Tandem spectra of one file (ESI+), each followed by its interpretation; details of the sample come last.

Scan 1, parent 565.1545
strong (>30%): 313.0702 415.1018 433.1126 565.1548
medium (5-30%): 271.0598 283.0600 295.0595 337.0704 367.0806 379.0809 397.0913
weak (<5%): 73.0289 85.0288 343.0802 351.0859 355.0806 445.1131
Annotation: Ion formula C26H29O14+; adduct and structure open. RT = 250 s.
Peaks:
  565.1548 = C26H29O14+ (precursor)
  433.1126 = C21H21O10+ loss of C5H8O4
  415.1018 = C21H19O9+ loss of C5H10O5
  397.0913 = C21H17O8+ loss of C5H12O6
  367.0806 = C20H15O7+ loss of C6H14O7
  337.0704 = C19H13O6+
  313.0702 = C17H13O6+
  295.0595 = C17H11O5+
  283.0600 = C16H11O5+
  271.0598 = C15H11O5+

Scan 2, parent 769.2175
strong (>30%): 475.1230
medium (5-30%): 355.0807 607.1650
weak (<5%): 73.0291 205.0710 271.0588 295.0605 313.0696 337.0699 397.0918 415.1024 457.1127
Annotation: Ion C34H41O20+, likely [M+H]+ of C34H40O20; structure open. Likely class: Flavonoids. RT = 249 s.
Peaks:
  607.1650 = C28H31O15+ loss of C6H10O5
  475.1230 = C23H23O11+
  355.0807 = C19H15O7+

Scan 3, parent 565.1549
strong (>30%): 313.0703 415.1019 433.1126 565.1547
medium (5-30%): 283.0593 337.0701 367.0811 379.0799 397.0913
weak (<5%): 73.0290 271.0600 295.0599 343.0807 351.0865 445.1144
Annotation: Ion formula C26H29O14+; adduct and structure open. RT = 247 s.
Peaks:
  565.1547 = C26H29O14+ (precursor)
  433.1126 = C21H21O10+ loss of C5H8O4
  415.1019 = C21H19O9+ loss of C5H10O5
  397.0913 = C21H17O8+ loss of C5H12O6
  367.0811 = C20H15O7+ loss of C6H14O7
  337.0701 = C19H13O6+
  313.0703 = C17H13O6+
  295.0599 = C17H11O5+
  283.0593 = C16H11O5+

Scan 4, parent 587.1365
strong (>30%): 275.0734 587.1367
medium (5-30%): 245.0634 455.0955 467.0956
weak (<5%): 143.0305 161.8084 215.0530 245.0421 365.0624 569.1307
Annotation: Ion C26H28NaO14+, likely [M+Na]+ of C26H28O14; structure open. RT = 245 s.
Peaks:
  587.1367 = C26H28NaO14+ (precursor)
  455.0955 = C21H20NaO10+ loss of C5H8O4
  365.0624 = C18H14NaO7+
  275.0734 = C9H16NaO8+
  245.0634 = C8H14NaO7+
  245.0421 = C11H10NaO5+
  215.0530 = C7H12NaO6+

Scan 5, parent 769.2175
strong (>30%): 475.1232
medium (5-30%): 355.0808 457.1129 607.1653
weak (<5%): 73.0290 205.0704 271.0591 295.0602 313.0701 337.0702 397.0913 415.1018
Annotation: Ion C34H41O20+, likely [M+H]+ of C34H40O20; structure open. Likely class: Flavonoids. RT = 246 s.
Peaks:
  607.1653 = C28H31O15+ loss of C6H10O5
  475.1232 = C23H23O11+
  457.1129 = C23H21O10+
  355.0808 = C19H15O7+

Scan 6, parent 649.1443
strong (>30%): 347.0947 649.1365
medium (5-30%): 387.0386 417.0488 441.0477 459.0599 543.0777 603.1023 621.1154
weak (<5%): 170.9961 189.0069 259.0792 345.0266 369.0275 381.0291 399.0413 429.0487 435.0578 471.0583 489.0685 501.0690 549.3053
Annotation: Not annotated. RT = 247 s

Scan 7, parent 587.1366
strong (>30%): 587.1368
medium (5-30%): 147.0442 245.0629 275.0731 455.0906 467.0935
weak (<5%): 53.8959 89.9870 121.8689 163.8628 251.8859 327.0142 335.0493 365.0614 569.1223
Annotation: Ion C26H28NaO14+, likely [M+Na]+ of C26H28O14; structure open. RT = 250 s.
Peaks:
  587.1368 = C26H28NaO14+ (precursor)
  467.0935 = C22H20NaO10+ loss of C4H8O4
  275.0731 = C9H16NaO8+
  245.0629 = C8H14NaO7+
  147.0442 = C9H7O2+

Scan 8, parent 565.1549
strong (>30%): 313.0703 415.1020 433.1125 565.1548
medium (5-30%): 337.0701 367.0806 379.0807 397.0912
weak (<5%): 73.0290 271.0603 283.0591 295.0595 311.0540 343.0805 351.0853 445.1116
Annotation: Ion formula C26H29O14+; adduct and structure open. RT = 248 s.
Peaks:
  565.1548 = C26H29O14+ (precursor)
  433.1125 = C21H21O10+ loss of C5H8O4
  415.1020 = C21H19O9+ loss of C5H10O5
  397.0912 = C21H17O8+ loss of C5H12O6
  367.0806 = C20H15O7+ loss of C6H14O7
  343.0805 = C18H15O7+
  337.0701 = C19H13O6+
  313.0703 = C17H13O6+
  295.0595 = C17H11O5+
  283.0591 = C16H11O5+

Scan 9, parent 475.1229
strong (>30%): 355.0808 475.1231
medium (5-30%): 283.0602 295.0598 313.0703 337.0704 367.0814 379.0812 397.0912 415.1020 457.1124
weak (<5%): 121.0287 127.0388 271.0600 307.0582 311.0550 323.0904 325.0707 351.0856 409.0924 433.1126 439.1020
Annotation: Ion formula C23H23O11+; adduct and structure open. Likely class: Flavonoids. Possibly formed in the source. RT = 253 s.
Peaks:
  475.1231 = C23H23O11+ (precursor)
  457.1124 = C23H21O10+ loss of H2O
  415.1020 = C21H19O9+ loss of C2H4O2
  397.0912 = C21H17O8+ loss of C2H6O3
  379.0812 = C21H15O7+ loss of C2H8O4
  367.0814 = C20H15O7+ loss of C3H8O4
  355.0808 = C19H15O7+ loss of C4H8O4
  337.0704 = C19H13O6+ loss of C4H10O5
  313.0703 = C17H13O6+ loss of C6H10O5
  311.0550 = C17H11O6+ loss of C6H12O5
  295.0598 = C17H11O5+ loss of C6H12O6
  283.0602 = C16H11O5+ loss of C7H12O6
  271.0600 = C15H11O5+

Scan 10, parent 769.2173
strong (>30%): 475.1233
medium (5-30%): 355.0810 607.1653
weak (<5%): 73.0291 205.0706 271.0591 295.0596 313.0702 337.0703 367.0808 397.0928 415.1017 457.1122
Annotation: Ion C34H41O20+, likely [M+H]+ of C34H40O20; structure open. Likely class: Flavonoids. RT = 247 s.
Peaks:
  607.1653 = C28H31O15+ loss of C6H10O5
  475.1233 = C23H23O11+
  457.1122 = C23H21O10+
  415.1017 = C21H19O9+
  355.0810 = C19H15O7+

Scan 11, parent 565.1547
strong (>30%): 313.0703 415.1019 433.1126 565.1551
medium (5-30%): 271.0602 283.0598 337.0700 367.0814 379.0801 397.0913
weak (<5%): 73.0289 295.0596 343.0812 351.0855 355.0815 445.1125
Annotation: Ion formula C26H29O14+; adduct and structure open. RT = 249 s.
Peaks:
  565.1551 = C26H29O14+ (precursor)
  433.1126 = C21H21O10+ loss of C5H8O4
  415.1019 = C21H19O9+ loss of C5H10O5
  397.0913 = C21H17O8+ loss of C5H12O6
  367.0814 = C20H15O7+ loss of C6H14O7
  337.0700 = C19H13O6+
  313.0703 = C17H13O6+
  295.0596 = C17H11O5+
  283.0598 = C16H11O5+
  271.0602 = C15H11O5+

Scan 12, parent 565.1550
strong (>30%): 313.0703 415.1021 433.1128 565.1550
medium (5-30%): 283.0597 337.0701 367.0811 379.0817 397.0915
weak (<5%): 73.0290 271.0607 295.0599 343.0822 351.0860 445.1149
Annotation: Ion formula C26H29O14+; adduct and structure open. RT = 245 s.
Peaks:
  565.1550 = C26H29O14+ (precursor)
  433.1128 = C21H21O10+ loss of C5H8O4
  415.1021 = C21H19O9+ loss of C5H10O5
  397.0915 = C21H17O8+ loss of C5H12O6
  367.0811 = C20H15O7+ loss of C6H14O7
  337.0701 = C19H13O6+
  313.0703 = C17H13O6+
  283.0597 = C16H11O5+

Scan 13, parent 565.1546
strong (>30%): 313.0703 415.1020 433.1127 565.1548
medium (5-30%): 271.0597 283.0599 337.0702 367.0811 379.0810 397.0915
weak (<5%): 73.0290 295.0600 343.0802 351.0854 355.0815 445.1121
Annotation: Ion formula C26H29O14+; adduct and structure open. RT = 253 s.
Peaks:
  565.1548 = C26H29O14+ (precursor)
  445.1121 = C22H21O10+ loss of C4H8O4
  433.1127 = C21H21O10+ loss of C5H8O4
  415.1020 = C21H19O9+ loss of C5H10O5
  397.0915 = C21H17O8+ loss of C5H12O6
  367.0811 = C20H15O7+ loss of C6H14O7
  337.0702 = C19H13O6+
  313.0703 = C17H13O6+
  295.0600 = C17H11O5+
  283.0599 = C16H11O5+
  271.0597 = C15H11O5+

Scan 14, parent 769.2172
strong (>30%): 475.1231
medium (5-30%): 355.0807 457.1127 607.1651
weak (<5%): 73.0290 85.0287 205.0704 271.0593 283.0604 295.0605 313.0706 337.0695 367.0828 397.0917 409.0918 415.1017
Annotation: Ion C34H41O20+, likely [M+H]+ of C34H40O20; structure open. RT = 253 s.
Peaks:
  607.1651 = C28H31O15+ loss of C6H10O5
  475.1231 = C23H23O11+
  457.1127 = C23H21O10+
  415.1017 = C21H19O9+
  355.0807 = C19H15O7+

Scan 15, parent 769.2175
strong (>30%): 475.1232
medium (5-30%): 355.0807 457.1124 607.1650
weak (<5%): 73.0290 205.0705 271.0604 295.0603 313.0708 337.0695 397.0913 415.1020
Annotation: Ion C34H41O20+, likely [M+H]+ of C34H40O20; structure open. Likely class: Flavonoids. RT = 251 s.
Peaks:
  607.1650 = C28H31O15+ loss of C6H10O5
  475.1232 = C23H23O11+
  457.1124 = C23H21O10+
  355.0807 = C19H15O7+

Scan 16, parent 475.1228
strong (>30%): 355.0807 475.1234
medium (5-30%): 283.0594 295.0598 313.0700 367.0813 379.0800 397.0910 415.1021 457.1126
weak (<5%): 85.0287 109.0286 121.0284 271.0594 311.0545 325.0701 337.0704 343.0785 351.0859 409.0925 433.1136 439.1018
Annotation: Ion formula C23H23O11+; adduct and structure open. Likely class: Flavonoids. RT = 251 s.
Peaks:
  475.1234 = C23H23O11+ (precursor)
  457.1126 = C23H21O10+ loss of H2O
  415.1021 = C21H19O9+ loss of C2H4O2
  397.0910 = C21H17O8+ loss of C2H6O3
  379.0800 = C21H15O7+ loss of C2H8O4
  367.0813 = C20H15O7+ loss of C3H8O4
  355.0807 = C19H15O7+ loss of C4H8O4
  337.0704 = C19H13O6+ loss of C4H10O5
  313.0700 = C17H13O6+ loss of C6H10O5
  311.0545 = C17H11O6+ loss of C6H12O5
  295.0598 = C17H11O5+ loss of C6H12O6
  283.0594 = C16H11O5+ loss of C7H12O6
  271.0594 = C15H11O5+

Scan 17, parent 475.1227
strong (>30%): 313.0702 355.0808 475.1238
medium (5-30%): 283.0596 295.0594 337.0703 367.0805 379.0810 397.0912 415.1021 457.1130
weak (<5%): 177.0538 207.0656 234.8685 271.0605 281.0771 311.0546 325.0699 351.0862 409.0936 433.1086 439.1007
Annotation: Ion formula C23H23O11+; adduct and structure open. Likely class: Flavonoids. RT = 250 s.
Peaks:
  475.1238 = C23H23O11+ (precursor)
  457.1130 = C23H21O10+ loss of H2O
  415.1021 = C21H19O9+ loss of C2H4O2
  397.0912 = C21H17O8+ loss of C2H6O3
  379.0810 = C21H15O7+ loss of C2H8O4
  367.0805 = C20H15O7+ loss of C3H8O4
  355.0808 = C19H15O7+ loss of C4H8O4
  337.0703 = C19H13O6+ loss of C4H10O5
  313.0702 = C17H13O6+ loss of C6H10O5
  311.0546 = C17H11O6+ loss of C6H12O5
  295.0594 = C17H11O5+ loss of C6H12O6
  283.0596 = C16H11O5+ loss of C7H12O6
  271.0605 = C15H11O5+

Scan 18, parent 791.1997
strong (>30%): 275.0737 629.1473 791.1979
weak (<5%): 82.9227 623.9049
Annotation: Ion formula C34H40NaO20+; adduct and structure open. RT = 245 s.
Peaks:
  791.1979 = C34H40NaO20+ (precursor)
  629.1473 = C28H30NaO15+ loss of C6H10O5
  275.0737 = C9H16NaO8+

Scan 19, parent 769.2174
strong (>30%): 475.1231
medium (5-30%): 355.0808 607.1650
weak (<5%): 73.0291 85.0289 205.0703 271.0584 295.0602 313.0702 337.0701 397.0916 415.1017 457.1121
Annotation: Ion C34H41O20+, likely [M+H]+ of C34H40O20; structure open. Likely class: Flavonoids. RT = 248 s.
Peaks:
  607.1650 = C28H31O15+ loss of C6H10O5
  475.1231 = C23H23O11+
  457.1121 = C23H21O10+
  355.0808 = C19H15O7+

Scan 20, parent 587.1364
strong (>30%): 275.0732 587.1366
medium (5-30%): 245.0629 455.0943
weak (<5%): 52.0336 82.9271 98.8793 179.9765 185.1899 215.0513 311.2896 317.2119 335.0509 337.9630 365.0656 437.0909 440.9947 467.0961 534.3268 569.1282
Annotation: Ion C26H28NaO14+, likely [M+Na]+ of C26H28O14; structure open. RT = 249 s.
Peaks:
  587.1366 = C26H28NaO14+ (precursor)
  569.1282 = C26H26NaO13+ loss of H2O
  455.0943 = C21H20NaO10+ loss of C5H8O4
  365.0656 = C20H13O7+
  275.0732 = C9H16NaO8+
  245.0629 = C8H14NaO7+

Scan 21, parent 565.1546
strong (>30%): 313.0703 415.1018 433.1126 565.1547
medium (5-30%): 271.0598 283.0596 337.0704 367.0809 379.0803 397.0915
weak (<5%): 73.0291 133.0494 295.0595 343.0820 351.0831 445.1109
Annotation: Ion formula C26H29O14+; adduct and structure open. RT = 252 s.
Peaks:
  565.1547 = C26H29O14+ (precursor)
  433.1126 = C21H21O10+ loss of C5H8O4
  415.1018 = C21H19O9+ loss of C5H10O5
  397.0915 = C21H17O8+ loss of C5H12O6
  367.0809 = C20H15O7+ loss of C6H14O7
  337.0704 = C19H13O6+
  313.0703 = C17H13O6+
  295.0595 = C17H11O5+
  283.0596 = C16H11O5+
  271.0598 = C15H11O5+

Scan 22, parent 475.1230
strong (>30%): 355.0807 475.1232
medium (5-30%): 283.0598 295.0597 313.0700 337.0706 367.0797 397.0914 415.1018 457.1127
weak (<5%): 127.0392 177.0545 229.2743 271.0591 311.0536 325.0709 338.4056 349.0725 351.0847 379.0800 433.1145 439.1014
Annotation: Ion formula C23H23O11+; adduct and structure open. Likely class: Flavonoids. RT = 248 s.
Peaks:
  475.1232 = C23H23O11+ (precursor)
  457.1127 = C23H21O10+ loss of H2O
  415.1018 = C21H19O9+ loss of C2H4O2
  397.0914 = C21H17O8+ loss of C2H6O3
  379.0800 = C21H15O7+ loss of C2H8O4
  367.0797 = C20H15O7+ loss of C3H8O4
  355.0807 = C19H15O7+ loss of C4H8O4
  337.0706 = C19H13O6+ loss of C4H10O5
  313.0700 = C17H13O6+ loss of C6H10O5
  295.0597 = C17H11O5+ loss of C6H12O6
  283.0598 = C16H11O5+ loss of C7H12O6
  271.0591 = C15H11O5+
  177.0545 = C10H9O3+

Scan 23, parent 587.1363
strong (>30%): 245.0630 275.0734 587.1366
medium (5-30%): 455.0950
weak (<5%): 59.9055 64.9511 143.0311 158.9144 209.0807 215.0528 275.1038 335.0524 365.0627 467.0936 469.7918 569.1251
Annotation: Ion C26H28NaO14+, likely [M+Na]+ of C26H28O14; structure open. RT = 246 s.
Peaks:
  587.1366 = C26H28NaO14+ (precursor)
  569.1251 = C26H26NaO13+ loss of H2O
  467.0936 = C22H20NaO10+ loss of C4H8O4
  455.0950 = C21H20NaO10+ loss of C5H8O4
  365.0627 = C18H14NaO7+
  275.1038 = C17H16NaO2+
  275.0734 = C9H16NaO8+
  245.0630 = C8H14NaO7+
  215.0528 = C7H12NaO6+
  209.0807 = C11H13O4+

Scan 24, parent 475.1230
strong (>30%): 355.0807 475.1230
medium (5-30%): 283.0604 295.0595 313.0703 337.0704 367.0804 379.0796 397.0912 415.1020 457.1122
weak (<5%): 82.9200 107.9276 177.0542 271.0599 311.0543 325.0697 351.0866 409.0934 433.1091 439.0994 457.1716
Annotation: Ion C23H23O11+, likely [M+H]+ of C23H22O11; structure open. Likely class: Flavonoids. RT = 246 s.
Peaks:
  475.1230 = C23H23O11+ (precursor)
  457.1122 = C23H21O10+ loss of H2O
  415.1020 = C21H19O9+ loss of C2H4O2
  397.0912 = C21H17O8+ loss of C2H6O3
  367.0804 = C20H15O7+ loss of C3H8O4
  355.0807 = C19H15O7+ loss of C4H8O4
  337.0704 = C19H13O6+ loss of C4H10O5
  313.0703 = C17H13O6+ loss of C6H10O5
  311.0543 = C17H11O6+ loss of C6H12O5
  295.0595 = C17H11O5+ loss of C6H12O6
  283.0604 = C16H11O5+ loss of C7H12O6
  271.0599 = C15H11O5+
  177.0542 = C10H9O3+

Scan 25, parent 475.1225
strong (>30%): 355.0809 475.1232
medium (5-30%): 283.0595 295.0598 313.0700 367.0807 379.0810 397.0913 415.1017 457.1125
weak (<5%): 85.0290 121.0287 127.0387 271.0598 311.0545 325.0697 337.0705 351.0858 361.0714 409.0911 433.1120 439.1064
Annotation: Ion formula C23H23O11+; adduct and structure open. RT = 252 s.
Peaks:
  475.1232 = C23H23O11+ (precursor)
  457.1125 = C23H21O10+ loss of H2O
  415.1017 = C21H19O9+ loss of C2H4O2
  397.0913 = C21H17O8+ loss of C2H6O3
  379.0810 = C21H15O7+ loss of C2H8O4
  367.0807 = C20H15O7+ loss of C3H8O4
  355.0809 = C19H15O7+ loss of C4H8O4
  337.0705 = C19H13O6+ loss of C4H10O5
  313.0700 = C17H13O6+ loss of C6H10O5
  311.0545 = C17H11O6+ loss of C6H12O5
  295.0598 = C17H11O5+ loss of C6H12O6
  283.0595 = C16H11O5+ loss of C7H12O6
  271.0598 = C15H11O5+

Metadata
Species: Beta vulgaris
MS platform: Orbitrap Fusion
Material: leaf
Setting: botanical garden, adult live plants
Title: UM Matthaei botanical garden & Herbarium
